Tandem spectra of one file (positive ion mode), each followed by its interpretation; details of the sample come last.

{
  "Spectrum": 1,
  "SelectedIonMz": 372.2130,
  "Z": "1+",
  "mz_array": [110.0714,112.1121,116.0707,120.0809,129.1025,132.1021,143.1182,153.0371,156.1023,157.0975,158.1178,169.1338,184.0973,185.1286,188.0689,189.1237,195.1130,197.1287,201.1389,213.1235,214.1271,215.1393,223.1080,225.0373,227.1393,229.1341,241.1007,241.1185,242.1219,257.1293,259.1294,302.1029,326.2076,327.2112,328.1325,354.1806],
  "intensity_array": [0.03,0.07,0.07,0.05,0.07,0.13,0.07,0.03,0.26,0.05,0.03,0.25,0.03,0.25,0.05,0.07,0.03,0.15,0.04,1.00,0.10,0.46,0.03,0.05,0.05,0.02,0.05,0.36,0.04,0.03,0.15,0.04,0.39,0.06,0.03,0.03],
  "annotation": ["","C7H14N+","C5H10NO2+","","","C6H14NO2+","C7H15N2O+","","C8H14NO2+","C7H13N2O2+","","C9H17N2O+","","C9H17N2O2+","","C8H17N2O3+","","C10H17N2O2+","C13H17N2+","C10H17N2O3+","","C10H19N2O3+","","","C11H19N2O3+","","","C11H17N2O4+","","","C11H19N2O5+","","C16H28N3O4+ (CH2O2 lost)","","",""]
}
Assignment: C17H30N3O6+; most likely C17H29N3O6 as [M+H]+. No structure assigned. Likely class: Carboxylic acids and derivatives. Retention time: 184 s.

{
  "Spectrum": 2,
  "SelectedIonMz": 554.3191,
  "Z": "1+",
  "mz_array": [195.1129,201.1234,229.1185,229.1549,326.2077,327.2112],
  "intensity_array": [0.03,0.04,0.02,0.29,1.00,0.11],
  "annotation": ["","","","C11H21N2O3+","C16H28N3O4+",""]
}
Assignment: C26H44N5O8+; most likely C26H43N5O8 as [M+H]+. No structure assigned. Likely class: Polypeptides. Retention time: 185 s.
Possible structures for C26H43N5O8 [M+H]+ (probability): CCC(C)C(NC(=O)C1CCCN1C(=O)C1CCCN1C(=O)C(NC(=O)C(N)CC(=O)O)C(C)CC)C(=O)O (in silico) 0.08; CCC(C)C(NC(=O)C(N)CC(=O)O)C(=O)N1CCCC1C(=O)N1CCCC1C(=O)NC(CC(C)C)C(=O)O (in silico) 0.03; not listed 0.89

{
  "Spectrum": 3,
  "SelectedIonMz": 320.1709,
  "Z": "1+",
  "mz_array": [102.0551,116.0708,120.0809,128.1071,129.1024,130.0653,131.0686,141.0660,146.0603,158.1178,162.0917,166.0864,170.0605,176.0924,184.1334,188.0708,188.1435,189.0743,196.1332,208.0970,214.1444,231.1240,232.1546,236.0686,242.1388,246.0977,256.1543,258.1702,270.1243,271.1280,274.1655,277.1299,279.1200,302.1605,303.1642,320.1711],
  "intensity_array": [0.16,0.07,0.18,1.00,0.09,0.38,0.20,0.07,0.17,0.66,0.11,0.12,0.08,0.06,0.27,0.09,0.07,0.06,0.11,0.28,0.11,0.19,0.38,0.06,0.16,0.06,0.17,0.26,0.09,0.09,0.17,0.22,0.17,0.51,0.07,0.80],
  "annotation": ["C4H8NO2+","C5H10NO2+","","C7H14NO+","","C9H8N+","","","C9H8NO+","C8H16NO2+","C10H12NO+","C9H12NO2+","C11H8NO+","C7H14NO4+","C10H18NO2+","C11H10NO2+","C13H18N+","","C11H18NO2+","C11H14NO3+","C11H20NO3+","","C11H22NO4+ (C3H4O3 lost)","","C12H20NO4+ (C2H6O3 lost)","C10H16NO6+ (C4H10O lost)","C13H22NO4+ (CH2O2 + H2O lost)","C13H24NO4+ (CH2O3 lost)","","","C13H24NO5+ (CH2O2 lost)","","","C14H24NO6+ (H2O lost)","","C14H26NO7+ precursor"]
}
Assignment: C14H26NO7+; most likely C14H25NO7 as [M+H]+. No structure assigned. Retention time: 186 s.

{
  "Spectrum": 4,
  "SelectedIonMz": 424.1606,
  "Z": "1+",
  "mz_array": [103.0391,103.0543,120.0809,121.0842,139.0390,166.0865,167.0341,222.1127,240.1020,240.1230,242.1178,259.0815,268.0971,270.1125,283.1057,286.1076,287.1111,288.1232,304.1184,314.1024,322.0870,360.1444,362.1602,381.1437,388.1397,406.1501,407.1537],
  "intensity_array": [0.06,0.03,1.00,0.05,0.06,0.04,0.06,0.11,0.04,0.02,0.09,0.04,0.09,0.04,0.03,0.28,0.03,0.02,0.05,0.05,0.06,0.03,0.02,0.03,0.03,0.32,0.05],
  "annotation": ["C4H7O3+","","","","C7H7O3+","C9H12NO2+","C8H7O4+","C12H16NO3+","C15H14NO2+","","C15H16NO2+","C11H15O7+","","","","C16H16NO4+","","","C16H18NO5+","C17H16NO5+","","","","","","C20H24NO8+ (H2O lost)",""]
}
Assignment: Ion formula C20H26NO9+; adduct and structure open. Likely class: Carboxylic acids and derivatives. Retention time: 189 s.

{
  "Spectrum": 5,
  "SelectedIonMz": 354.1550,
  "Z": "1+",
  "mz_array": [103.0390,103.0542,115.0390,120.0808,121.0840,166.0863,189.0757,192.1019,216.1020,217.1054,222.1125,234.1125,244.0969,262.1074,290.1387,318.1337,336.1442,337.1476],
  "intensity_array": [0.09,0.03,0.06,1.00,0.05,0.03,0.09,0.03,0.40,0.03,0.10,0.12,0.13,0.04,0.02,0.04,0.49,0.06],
  "annotation": ["C4H7O3+","","C5H7O3+","","","","C8H13O5+","","C13H14NO2+","","C12H16NO3+","C13H16NO3+","C14H14NO3+","","","C17H20NO5+ (2 H2O lost)","C17H22NO6+ (H2O lost)",""]
}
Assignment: C17H24NO7+; most likely C17H23NO7 as [M+H]+. No structure assigned. Likely class: Carboxylic acids and derivatives. Retention time: 190 s.

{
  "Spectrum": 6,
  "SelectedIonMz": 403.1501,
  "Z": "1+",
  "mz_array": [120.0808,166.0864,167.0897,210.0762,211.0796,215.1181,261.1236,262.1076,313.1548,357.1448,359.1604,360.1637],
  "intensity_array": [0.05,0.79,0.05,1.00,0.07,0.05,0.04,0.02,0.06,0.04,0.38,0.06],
  "annotation": ["","C9H12NO2+","","C10H12NO4+","","C13H15N2O+","","","C18H21N2O3+ (C2H2O4 lost)","","C19H23N2O5+ (CO2 lost)",""]
}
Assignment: C20H23N2O7+; most likely C20H22N2O7 as [M+H]+. No structure assigned. Likely class: Carboxylic acids and derivatives. Retention time: 190 s.

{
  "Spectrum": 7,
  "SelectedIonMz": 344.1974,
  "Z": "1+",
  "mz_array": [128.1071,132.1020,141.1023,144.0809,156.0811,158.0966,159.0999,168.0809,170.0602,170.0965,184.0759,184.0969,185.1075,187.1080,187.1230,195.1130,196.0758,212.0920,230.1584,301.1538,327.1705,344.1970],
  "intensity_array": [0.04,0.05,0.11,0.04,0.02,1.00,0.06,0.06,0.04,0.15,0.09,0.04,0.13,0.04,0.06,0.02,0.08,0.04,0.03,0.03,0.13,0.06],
  "annotation": ["C7H14NO+","C6H14NO2+","C7H13N2O+","","","C11H12N+","","C12H10N+","","C12H12N+","C12H10NO+","","C12H13N2+","C8H15N2O3+","C12H15N2+","","C13H10NO+","","","","C19H23N2O3+ (NH3 lost)","C19H26N3O3+ precursor"]
}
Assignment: C19H26N3O3+; most likely C19H25N3O3 as [M+H]+. No structure assigned. Likely class: Carboxylic acids and derivatives. Retention time: 190 s.
Possible structures for C19H25N3O3 [M+H]+ (probability): CCC(C)C(NC(=O)C1Cc2c([nH]c3ccccc23)C(C)N1)C(=O)O (in silico) 0.11; CC(C)CC(NC(=O)C1Cc2c([nH]c3ccccc23)C(C)N1)C(=O)O (in silico) 0.03; not listed 0.86

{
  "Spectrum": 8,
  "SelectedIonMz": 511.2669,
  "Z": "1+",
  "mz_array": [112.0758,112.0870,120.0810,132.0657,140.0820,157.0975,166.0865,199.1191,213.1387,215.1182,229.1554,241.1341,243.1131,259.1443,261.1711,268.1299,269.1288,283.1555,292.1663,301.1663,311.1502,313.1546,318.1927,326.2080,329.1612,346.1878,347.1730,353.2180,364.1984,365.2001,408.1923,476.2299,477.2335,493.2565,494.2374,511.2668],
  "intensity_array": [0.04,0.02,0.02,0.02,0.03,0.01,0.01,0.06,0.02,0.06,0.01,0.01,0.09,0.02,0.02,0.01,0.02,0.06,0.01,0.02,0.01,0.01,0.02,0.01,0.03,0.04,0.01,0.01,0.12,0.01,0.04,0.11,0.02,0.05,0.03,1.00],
  "annotation": ["C6H10NO+","C5H10N3+","","C5H10NO3+","C6H10N3O+","C7H13N2O2+","C9H12NO2+","C8H15N4O2+","C14H17N2+","C13H15N2O+","C11H21N2O3+","C15H17N2O+","C14H15N2O2+","C15H19N2O2+","C14H21N4O+","C12H18N3O4+","C16H17N2O2+","C16H19N4O+","C15H22N3O3+","C16H21N4O2+","C17H19N4O2+","C18H21N2O3+","C16H24N5O2+","C16H28N3O4+","C17H21N4O3+","C17H24N5O3+","","C17H29N4O4+","C17H26N5O4+","","C23H26N3O4+","C26H30N5O4+ (H2O + NH3 lost)","","C26H33N6O4+ (H2O lost)","","C26H35N6O5+ precursor"]
}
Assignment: C26H35N6O5+; most likely C26H34N6O5 as [M+H]+. No structure assigned. Likely class: Polypeptides. Retention time: 191 s.

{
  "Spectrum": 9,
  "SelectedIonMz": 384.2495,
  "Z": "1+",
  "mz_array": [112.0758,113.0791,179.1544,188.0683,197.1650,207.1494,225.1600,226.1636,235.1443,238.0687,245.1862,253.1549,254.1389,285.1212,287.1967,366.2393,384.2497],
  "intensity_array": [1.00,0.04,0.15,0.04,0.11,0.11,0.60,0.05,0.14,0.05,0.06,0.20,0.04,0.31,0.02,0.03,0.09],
  "annotation": ["C6H10NO+","","C11H19N2+","","C11H21N2O+","C12H19N2O+","C12H21N2O2+","","C13H19N2O2+","","C12H25N2O3+","C13H21N2O3+","C13H20NO4+","","","","C19H34N3O5+ precursor"]
}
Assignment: C19H34N3O5+; most likely C19H33N3O5 as [M+H]+. No structure assigned. Likely class: Carboxylic acids and derivatives. Retention time: 194 s.

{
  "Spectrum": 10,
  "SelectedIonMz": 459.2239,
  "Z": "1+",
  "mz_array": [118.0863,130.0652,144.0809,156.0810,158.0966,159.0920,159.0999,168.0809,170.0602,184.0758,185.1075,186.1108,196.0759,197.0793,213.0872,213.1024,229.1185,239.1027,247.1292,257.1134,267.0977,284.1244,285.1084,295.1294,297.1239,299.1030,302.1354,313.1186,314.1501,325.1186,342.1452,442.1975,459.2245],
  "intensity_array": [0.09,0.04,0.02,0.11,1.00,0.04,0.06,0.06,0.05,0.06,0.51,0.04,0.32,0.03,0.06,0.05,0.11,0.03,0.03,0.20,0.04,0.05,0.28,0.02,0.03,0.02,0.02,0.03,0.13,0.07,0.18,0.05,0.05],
  "annotation": ["C5H12NO2+","","","C11H10N+","C11H12N+","C10H11N2+","","C12H10N+","C11H8NO+","C12H10NO+","C12H13N2+","","C13H10NO+","","C9H13N2O4+","C13H13N2O+","C10H17N2O4+","","","C11H17N2O5+","","C12H18N3O5+","C12H17N2O6+","","","","","","C17H20N3O3+","C18H17N2O4+","C18H20N3O4+","C23H28N3O6+ (NH3 lost)","C23H31N4O6+ precursor"]
}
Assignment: C23H31N4O6+; most likely C23H30N4O6 as [M+H]+. No structure assigned. Likely class: Carboxylic acids and derivatives. Retention time: 195 s.

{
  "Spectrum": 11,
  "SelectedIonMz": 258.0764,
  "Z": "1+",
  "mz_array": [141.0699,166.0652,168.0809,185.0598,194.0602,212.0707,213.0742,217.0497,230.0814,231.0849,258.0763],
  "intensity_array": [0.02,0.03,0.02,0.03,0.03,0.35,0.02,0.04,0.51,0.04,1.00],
  "annotation": ["C11H9+","C12H8N+ (C2H4O4 lost)","C12H10N+ (C2H2O4 lost)","C12H9O2+ (C2H3NO2 lost)","C13H8NO+ (CH2O2 + H2O lost)","C13H10NO2+ (CH2O2 lost)","","C12H9O4+ (C2H3N lost)","C13H12NO3+ (CO lost)","","C14H12NO4+ precursor"]
}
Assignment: C14H12NO4+; most likely C14H11NO4 as [M+H]+. No structure assigned. Retention time: 196 s.

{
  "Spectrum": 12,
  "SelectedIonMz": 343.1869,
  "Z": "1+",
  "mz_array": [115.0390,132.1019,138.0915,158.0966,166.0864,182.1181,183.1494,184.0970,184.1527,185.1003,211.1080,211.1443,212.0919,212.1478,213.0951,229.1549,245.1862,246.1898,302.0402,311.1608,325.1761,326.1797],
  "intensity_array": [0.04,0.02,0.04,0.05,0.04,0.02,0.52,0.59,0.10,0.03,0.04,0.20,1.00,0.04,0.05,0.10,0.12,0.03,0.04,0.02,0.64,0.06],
  "annotation": ["","","","C11H12N+","C9H12NO2+","","C10H19N2O+","C9H14NO3+","","","C10H15N2O3+","C11H19N2O2+","C10H14NO4+","","","C11H21N2O3+","C12H25N2O3+ (C4H2O3 lost)","","","","C16H25N2O5+ (H2O lost)",""]
}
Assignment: C16H27N2O6+; most likely C16H26N2O6 as [M+H]+. No structure assigned. Retention time: 198 s.
Possible structures for C16H26N2O6 [M+H]+ (probability): CCC(C)C(NC(=O)C1CCCN1C(=O)CCCC(=O)O)C(=O)O (in silico) 0.07; CC(C)CC(NC(=O)C1CCCN1C(=O)CCCC(=O)O)C(=O)O (in silico) 0.05; not listed 0.88

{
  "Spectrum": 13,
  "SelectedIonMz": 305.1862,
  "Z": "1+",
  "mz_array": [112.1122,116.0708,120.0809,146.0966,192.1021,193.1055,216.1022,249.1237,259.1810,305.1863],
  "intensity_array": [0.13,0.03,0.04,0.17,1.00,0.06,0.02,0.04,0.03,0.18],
  "annotation": ["C7H14N+","","","C10H12N+","C11H14NO2+","","","","","C17H25N2O3+ precursor"]
}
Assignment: C17H25N2O3+; most likely C17H24N2O3 as [M+H]+. No structure assigned. Likely class: Carboxylic acids and derivatives. Retention time: 198 s.

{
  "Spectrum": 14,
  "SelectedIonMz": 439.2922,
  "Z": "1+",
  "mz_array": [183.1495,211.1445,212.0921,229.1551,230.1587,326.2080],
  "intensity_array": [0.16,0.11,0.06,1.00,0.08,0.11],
  "annotation": ["C10H19N2O+","C11H19N2O2+","C10H14NO4+","C11H21N2O3+","","C16H28N3O4+"]
}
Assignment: C22H39N4O5+; most likely C22H38N4O5 as [M+H]+. No structure assigned. Likely class: Polypeptides. Retention time: 205 s.
Possible structures for C22H38N4O5 [M+H]+ (probability): CC(C)CC(N)C(=O)N1CCCC1C(=O)N1CCCC1C(=O)NC(CC(C)C)C(=O)O 0.13; CCC(C)C(N)C(=O)N1CCCC1C(=O)N1CCCC1C(=O)NC(CC(C)C)C(=O)O (in silico) 0.06; CCC(C)C(N)C(=O)N1CCCC1C(=O)N1CCCC1C(=O)NC(C(=O)O)C(C)CC (in silico) 0.05; CCC(C)C(NC(=O)C1CCCN1C(=O)C1CCCN1C(=O)C(N)CC(C)C)C(=O)O (in silico) 0.04; not listed 0.72

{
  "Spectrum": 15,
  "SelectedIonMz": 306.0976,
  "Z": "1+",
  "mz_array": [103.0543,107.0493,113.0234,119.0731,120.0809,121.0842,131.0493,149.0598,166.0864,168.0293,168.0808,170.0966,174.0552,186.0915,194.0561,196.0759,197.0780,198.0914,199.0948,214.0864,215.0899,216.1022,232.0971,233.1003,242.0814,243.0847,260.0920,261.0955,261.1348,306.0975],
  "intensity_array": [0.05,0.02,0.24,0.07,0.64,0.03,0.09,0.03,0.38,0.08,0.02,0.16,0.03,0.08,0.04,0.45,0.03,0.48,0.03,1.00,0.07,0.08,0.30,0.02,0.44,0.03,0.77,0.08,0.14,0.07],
  "annotation": ["C8H7+","","C5H5O3+","","","","C9H7O+","","C9H12NO2+","C7H6NO4+","","C12H12N+","","C12H12NO+","","C13H10NO+","","C13H12NO+","","C13H12NO2+ (C2H4O4 lost)","","C13H14NO2+ (C2H2O4 lost)","C13H14NO3+ (C2H2O3 lost)","","C14H12NO3+ (CH2O2 + H2O lost)","","C14H14NO4+ (CH2O2 lost)","","","C15H16NO6+ precursor"]
}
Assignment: C15H16NO6+; most likely C15H15NO6 as [M+H]+. No structure assigned. Likely class: Carboxylic acids and derivatives. Retention time: 207 s.

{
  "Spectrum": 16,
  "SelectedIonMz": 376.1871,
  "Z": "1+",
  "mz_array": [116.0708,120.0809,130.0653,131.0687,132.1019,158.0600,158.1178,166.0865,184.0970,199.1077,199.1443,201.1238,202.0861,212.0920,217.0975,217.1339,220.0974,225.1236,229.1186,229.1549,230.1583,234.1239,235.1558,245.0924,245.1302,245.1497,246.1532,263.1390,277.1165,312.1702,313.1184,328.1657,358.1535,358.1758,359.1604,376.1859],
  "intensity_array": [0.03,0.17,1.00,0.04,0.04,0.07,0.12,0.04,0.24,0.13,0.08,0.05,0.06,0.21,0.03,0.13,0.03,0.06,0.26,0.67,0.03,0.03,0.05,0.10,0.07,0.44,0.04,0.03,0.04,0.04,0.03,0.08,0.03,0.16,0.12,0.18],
  "annotation": ["","","C9H8N+","","","C10H8NO+","C8H16NO2+","C9H12NO2+","C9H14NO3+","C9H15N2O3+","C10H19N2O2+","C9H17N2O3+","C12H12NO2+","C10H14NO4+","","C13H17N2O+","","C11H17N2O3+","C10H17N2O4+","C11H21N2O3+","","","","C13H13N2O3+","","C11H21N2O4+","","","","","","C18H22N3O3+ (CH4O2 lost)","","C19H24N3O4+ (H2O lost)","C19H23N2O5+ (NH3 lost)","C19H26N3O5+ precursor"]
}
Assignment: C19H26N3O5+; most likely C19H25N3O5 as [M+H]+. No structure assigned. Retention time: 211 s.

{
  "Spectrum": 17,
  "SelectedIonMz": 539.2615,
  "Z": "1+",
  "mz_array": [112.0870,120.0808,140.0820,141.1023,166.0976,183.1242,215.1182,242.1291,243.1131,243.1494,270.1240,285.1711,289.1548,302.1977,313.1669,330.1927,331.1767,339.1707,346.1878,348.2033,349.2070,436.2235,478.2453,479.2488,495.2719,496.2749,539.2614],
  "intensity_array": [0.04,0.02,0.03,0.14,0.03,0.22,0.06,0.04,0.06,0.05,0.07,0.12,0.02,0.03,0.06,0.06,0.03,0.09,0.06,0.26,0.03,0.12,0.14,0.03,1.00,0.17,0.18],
  "annotation": ["","","","C7H13N2O+","","C8H15N4O+","C13H15N2O+","C14H16N3O+","C14H15N2O2+","C15H19N2O+","C15H16N3O2+","C16H21N4O+","","","C17H21N4O2+","","","C20H23N2O3+","C17H24N5O3+","C17H26N5O3+","","C25H30N3O4+","C26H32N5O4+ (CH3NO2 lost)","","C26H35N6O4+ (CO2 lost)","","C27H35N6O6+ precursor"]
}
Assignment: C27H35N6O6+; most likely C27H34N6O6 as [M+H]+. No structure assigned. Likely class: Carboxylic acids and derivatives. Retention time: 212 s.

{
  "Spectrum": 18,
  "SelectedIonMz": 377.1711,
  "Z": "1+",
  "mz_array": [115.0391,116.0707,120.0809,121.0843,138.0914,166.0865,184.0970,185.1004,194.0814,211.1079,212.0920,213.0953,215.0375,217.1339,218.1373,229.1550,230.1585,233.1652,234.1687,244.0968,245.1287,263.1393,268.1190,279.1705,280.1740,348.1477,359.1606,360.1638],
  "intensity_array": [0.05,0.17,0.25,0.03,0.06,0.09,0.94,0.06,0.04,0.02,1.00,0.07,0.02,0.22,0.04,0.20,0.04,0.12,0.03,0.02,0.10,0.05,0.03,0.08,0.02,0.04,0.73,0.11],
  "annotation": ["C5H7O3+","C5H10NO2+","","","C8H12NO+","C9H12NO2+","C9H14NO3+","","","","C10H14NO4+","","","C13H17N2O+","","C11H21N2O3+","","C14H21N2O+","","","C14H17N2O2+","C14H19N2O3+","","C15H23N2O3+ (C4H2O3 lost)","","","C19H23N2O5+ (H2O lost)",""]
}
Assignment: C19H25N2O6+; most likely C19H24N2O6 as [M+H]+. No structure assigned. Likely class: Carboxylic acids and derivatives. Retention time: 216 s.
Possible structures for C19H24N2O6 [M+H]+ (probability): O=C(O)CCCC(=O)N1CCCC1C(=O)NC(Cc1ccccc1)C(=O)O (in silico) 0.16; not listed 0.84

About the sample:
Organism: Lysinibacillus sp. BK089
Acquired on: Q Exactive
Medium: R2A
Method: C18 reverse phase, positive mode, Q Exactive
Material: culture supernatant
Strain: Lysinibacillus sp. BK089
Extract: methanol-water (1:1)
Dataset: Populus trees 153 microbial isolates
MassIVE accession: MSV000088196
